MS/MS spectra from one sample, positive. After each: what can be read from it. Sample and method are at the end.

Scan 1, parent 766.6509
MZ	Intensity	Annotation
766.653	100	precursor
264.269	21	C18H34N+
586.591	11	C40H76NO+
604.601	6	C40H78NO2+
588.606	3	C40H78NO+
282.279	2	C18H36NO+
252.269	2	C17H34N+
574.591	1	C39H76NO+
764.195	1
340.358	1	C22H46NO+
-> Ion formula C46H88NO7+; adduct and structure open. Confidence 0.96. tR 7.9 min.

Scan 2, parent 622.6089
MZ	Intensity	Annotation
622.611	100	precursor
604.599	59
264.268	28	C18H34N+
586.590	6	C40H76NO+
282.279	4	C18H36NO+
252.268	3	C17H34N+
284.295	2	C18H38NO+
-> Cer 18:1;O2/22:0, C40H79NO3, [M+H]+; ceramide by its class-specific fragments. tR 8.0 min.

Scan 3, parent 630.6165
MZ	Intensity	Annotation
630.616	100	precursor
264.269	45	C18H34N+
612.604	11
282.281	7	C18H36NO+
252.269	4	C17H34N+
600.605	2
-> Ion formula C42H80NO2+; adduct and structure open. Class: Sphingolipids. Confidence 1.00. tR 8.0 min.

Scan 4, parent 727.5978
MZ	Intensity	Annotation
727.595	100	precursor
586.526	83
340.296	73
59.062	62
667.508	52
338.265	33
195.048	32
339.291	23	C21H39O3+
454.359	16	C29H46N2O2+•
389.276	15
59.079	8
710.584	7
339.272	5
-> Ion formula C45H79N2O5+; adduct and structure open. Another ion of the same compound would help confirm this. Confidence 0.95. tR 8.1 min.

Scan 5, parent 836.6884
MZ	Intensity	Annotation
818.688	100	C50H92NO7+
656.632	49
777.597	30
653.599	19
638.623	14	C44H80NO+
264.270	12	C18H34N+
262.254	6	C18H32N+
674.644	5	C44H84NO3+
648.627	3
652.602	3
-> Ion C50H94NO8+, likely [M+H]+ of C50H93NO8; structure open. Class: Sphingolipids. Confidence 0.98. tR 8.1 min.

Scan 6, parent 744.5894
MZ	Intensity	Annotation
744.590	100	precursor
339.289	36	C21H39O3+
406.306	20	C21H45NO4P+
603.569	17	C40H75O3+
100.112	7	C6H14N+
353.305	5	C22H41O3+
462.297	3	C23H45NO6P+
392.291	2	C20H43NO4P+
184.073	2	C5H15NO4P+
321.314	2	C22H41O+
367.321	2	C23H43O3+
726.577	2	C42H81NO6P+
308.330	2
684.498	1
-> Ion formula C42H83NO7P+; adduct and structure open. Class: Glycerophospholipids. Confidence 0.99. tR 8.1 min.

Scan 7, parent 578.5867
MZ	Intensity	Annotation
578.584	100	precursor
266.284	27	C18H36N+
560.575	25	C38H74NO+
312.326	12	C20H42NO+
284.296	4	C18H38NO+
-> Ion formula C38H76NO2+; adduct and structure open. Confidence 1.00. tR 8.2 min.

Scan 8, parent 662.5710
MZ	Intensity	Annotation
341.305	100	C21H41O3+
645.542	31
627.532	29	C41H71O4+
662.566	25	precursor
361.274	25	C23H37O3+
287.238	23	C20H31O+
269.227	14	C20H29+
203.180	9	C15H23+
-> DG 18:0_20:4, C41H72O5, [M+NH4]+; diacylglycerol by its class-specific fragments. tR 8.2 min.

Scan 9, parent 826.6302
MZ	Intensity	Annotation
685.610	100
808.688	99
646.635	30
628.625	11	C39H82NO4+
645.633	9
264.269	9	C18H34N+
265.272	8
664.650	5
184.073	4
644.632	4	C43H82NO2+
-> [M+H]+ of PE 42:3, C47H88NO8P (rule-based lipid annotation). tR 8.2 min.

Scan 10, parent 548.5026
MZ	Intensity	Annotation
419.353	100	C27H47O3+
475.415	84	C31H55O3+
149.061	73	C9H9O2+
548.504	46	precursor
167.071	40	C9H11O3+
107.051	26
531.479	19	C35H63O3+
163.113	14	C11H15O+
219.175	8	C15H23O+
205.124	7	C13H17O2+
121.065	3
-> Ion formula C35H66NO3+; adduct and structure open. Class: Fatty Acyls. Confidence 1.00. tR 8.2 min.

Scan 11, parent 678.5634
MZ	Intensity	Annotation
678.566	100	precursor
407.317	45	C25H43O4+
573.487	41	C37H65O4+
381.301	34	C23H41O4+
379.284	9	C23H39O4+
661.542	6	C41H73O6+
601.518	6	C39H69O4+
263.240	3
405.306	2
409.328	2
660.638	2
237.220	2
-> Ion C41H76NO6+, likely [M+NH4]+ of C41H72O6; structure open. Class: Glycerolipids. Confidence 0.99. tR 8.2 min.

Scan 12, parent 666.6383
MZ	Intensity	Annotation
648.627	100	C42H82NO3+
264.269	40	C18H34N+
630.616	38	C42H80NO2+
666.632	21
618.615	12
252.269	9	C17H34N+
282.279	6	C18H36NO+
631.555	5
547.471	5
395.316	4
421.330	3
649.561	3
-> Ion formula C42H84NO4+; adduct and structure open. Confidence 1.00. tR 8.3 min.

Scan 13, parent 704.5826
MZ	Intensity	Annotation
704.577	100	precursor
407.315	38	C25H43O4+
599.501	30	C39H67O4+
687.558	12	C43H75O6+
409.332	8	C25H45O4+
405.301	8	C25H41O4+
261.221	2	C18H29O+
263.234	1
184.072	1
-> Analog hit: DG 36:4 | [M+NH4]+ | delta +70.0419 | +C4H6O. (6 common, 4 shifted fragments) Ion C43H78NO6+, neutral C43H74O6. The formula is firmer than the structure. tR 8.4 min.

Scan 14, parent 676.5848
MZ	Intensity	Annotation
355.321	100	C22H43O3+
676.589	86	precursor
659.558	46	C42H75O5+
658.648	38
641.549	24	C42H73O4+
264.269	24	C18H34N+
287.238	21	C20H31O+
361.276	17	C23H37O3+
269.225	14
203.180	11	C15H23+
640.645	6
189.170	5
292.302	4
299.294	4
-> Ion formula C42H78NO5+; adduct and structure open. Class: Glycerolipids. Confidence 0.99. tR 8.4 min.

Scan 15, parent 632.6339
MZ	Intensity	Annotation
632.631	100	precursor
264.269	49	C18H34N+
614.620	12
282.279	9	C18H36NO+
252.268	5	C17H34N+
602.624	3	C41H80NO+
368.388	2
579.532	1
-> Ion formula C42H82NO2+; adduct and structure open. Class: Sphingolipids. Confidence 1.00. tR 8.4 min.

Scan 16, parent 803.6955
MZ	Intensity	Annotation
803.690	100
662.612	41
184.073	31	C5H15NO4P+
661.610	3
185.075	1
-> Fragments are those of a sphingomyelin. Mass fits SM 41:0;O2, C46H95N2O6P, as [M+H]+. tR 8.5 min.

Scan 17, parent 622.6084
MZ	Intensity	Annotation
339.289	100	C21H39O3+
604.601	90	C40H78NO2+
264.269	43	C18H34N+
622.606	18
586.591	8	C40H76NO+
282.279	7	C18H36NO+
266.285	6	C18H36N+
337.275	5	C21H37O3+
605.551	5
252.269	4	C17H34N+
-> Lipid: Cer 18:1;O2/22:0 (C40H79NO3, [M+H]+). tR 8.6 min.

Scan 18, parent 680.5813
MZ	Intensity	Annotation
680.581	100	precursor
575.502	59	C37H67O4+
407.316	58	C25H43O4+
383.317	39	C23H43O4+
409.330	10	C25H45O4+
381.301	9	C23H41O4+
263.238	4	C18H31O+
-> Ion C41H78NO6+, likely [M+NH4]+ of C41H74O6; structure open. Class: Glycerolipids. Confidence 1.00. tR 8.6 min.

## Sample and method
Organism: Mus musculus
Treatment: high-fat diet (54% kcal lard)
Material: sciatic nerve
Strain: BTBR
Method: QTOF positive mode
Time: 36 weeks of age
Genotype: ob/+ heterozygote
Dataset: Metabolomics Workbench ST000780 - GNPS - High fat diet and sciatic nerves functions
